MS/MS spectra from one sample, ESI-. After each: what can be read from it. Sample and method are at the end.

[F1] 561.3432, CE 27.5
**tall** 59.0138 [C2H3O2-]
**medium** 501.3223 [C30H45O6- loss of C2H4O2]
**short** 109.0660 [C7H9O-] 161.0243 [C9H5O3-] 421.3130 [C29H41O2-] 423.2903 [C28H39O3-] 437.3073 [C29H41O3-] 439.3202 453.3022 [C29H41O4-] 465.2995 471.3116 [C29H43O5- loss of C3H6O3] 481.2960 [C30H41O5- loss of C2H8O3] 483.3118 [C30H43O5- loss of C2H6O3] 502.3260
Interpretation: The ion is C32H49O8-.

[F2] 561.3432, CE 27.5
**tall** 59.0138 [C2H3O2-] 501.3221 [C30H45O6- loss of C2H4O2] 561.3469 [precursor]
**medium** 145.0295 [C9H5O2-] 429.3005
**short** 71.0137 [C3H3O2-] 96.9600 113.0244 [C5H5O3-] 117.0347 [C8H5O-] 119.0502 [C8H7O-] 123.0453 [C7H7O2-] 163.0401 [C9H7O3-] 399.2902 [C26H39O3-] 443.2805 [C27H39O5-] 461.2899 471.3121 [C29H43O5- loss of C3H6O3] 483.3106 502.3253
Interpretation: The ion is C32H49O8-.

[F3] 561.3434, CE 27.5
**tall** 59.0138 [C2H3O2-]
**medium** 501.3225 [C30H45O6- loss of C2H4O2]
**short** 161.0248 [C9H5O3-] 419.2973 [C29H39O2-] 421.2702 421.3215 423.2899 435.2913 [C29H39O3-] 437.3068 [C29H41O3-] 453.2997 457.3336 [C29H45O4-] 465.3011 [C30H41O4- loss of C2H8O4] 471.3120 [C29H43O5- loss of C3H6O3] 481.2956 502.3256
Interpretation: The ion is C32H49O8-.

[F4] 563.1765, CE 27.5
**tall** 119.0503 [C8H7O-] 163.0401 [C9H7O3-]
**medium** 145.0295 [C9H5O2-]
**short** 59.0139 [C2H3O2-] 71.0138 [C3H3O2-] 109.0296 [C6H5O2-] 117.0346 [C8H5O-] 123.0452 [C7H7O2-] 135.0452 [C8H7O2-] 147.0454 [C9H7O2-] 161.0244 [C9H5O3-] 164.0439 297.0768 [C17H13O5-] 313.1079 357.0979 [C19H17O7-] 383.0769 439.1252 [C20H23O11-] 563.1772 [precursor]
Interpretation: Likely formula C27H32O13 ([M-H]-, ion C27H31O13-).

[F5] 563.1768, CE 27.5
**tall** 119.0503 [C8H7O-] 163.0401 [C9H7O3-]
**medium** 145.0295 [C9H5O2-]
**short** 59.0138 [C2H3O2-] 117.0347 [C8H5O-] 123.0451 [C7H7O2-] 135.0453 [C8H7O2-] 161.0247 [C9H5O3-] 383.0779 [C20H15O8-] 439.1255 [C20H23O11-] 563.1771 [precursor]
Interpretation: Likely formula C27H32O13 ([M-H]-, ion C27H31O13-).

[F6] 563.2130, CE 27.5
**tall** 145.0296 [C9H5O2-]
**medium** 117.0347 [C8H5O-] 163.0401 [C9H7O3-] 519.2236 [C27H35O10- loss of CO2]
**short** 59.0138 [C2H3O2-] 61.9883 89.0246 [C3H5O3-] 119.0504 [C8H7O-] 143.0502 [C10H7O-] 146.0328 161.0244 [C9H5O3-] 187.0400 [C11H7O3-] 502.3266 503.3291
Interpretation: The ion is C28H35O12-.

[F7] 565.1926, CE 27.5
**tall** 108.0217 [C6H4O2-•] 152.0115 [C7H4O4-•] 565.1921 [precursor]
**medium** 109.0296 [C6H5O2-] 153.0195 [C7H5O4-] 315.0720 [C13H15O9-]
**short** 59.0138 [C2H3O2-] 71.0138 [C3H3O2-] 85.0293 [C4H5O2-] 187.1126 [C13H15O-] 505.1722 [C25H29O11- loss of C2H4O2] 521.2037 [C26H33O11- loss of CO2]
Interpretation: Likely formula C27H34O13 ([M-H]-, ion C27H33O13-).

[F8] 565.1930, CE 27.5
**tall** 109.0296 [C6H5O2-] 153.0194 [C7H5O4-]
**medium** 59.0138 [C2H3O2-]
**short** 71.0139 [C3H3O2-] 108.0217 135.0454 [C8H7O2-] 282.0956 411.1662 [C20H27O9-] 489.1858 505.3380 565.1947 [precursor]
Interpretation: Likely formula C27H34O13 ([M-H]-, ion C27H33O13-).

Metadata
Study organism: Perilla frutescens
Instrument: Q Exactive
Title: Reference metabolome of Perilla frutescens, several tissues, redundant spectra removed
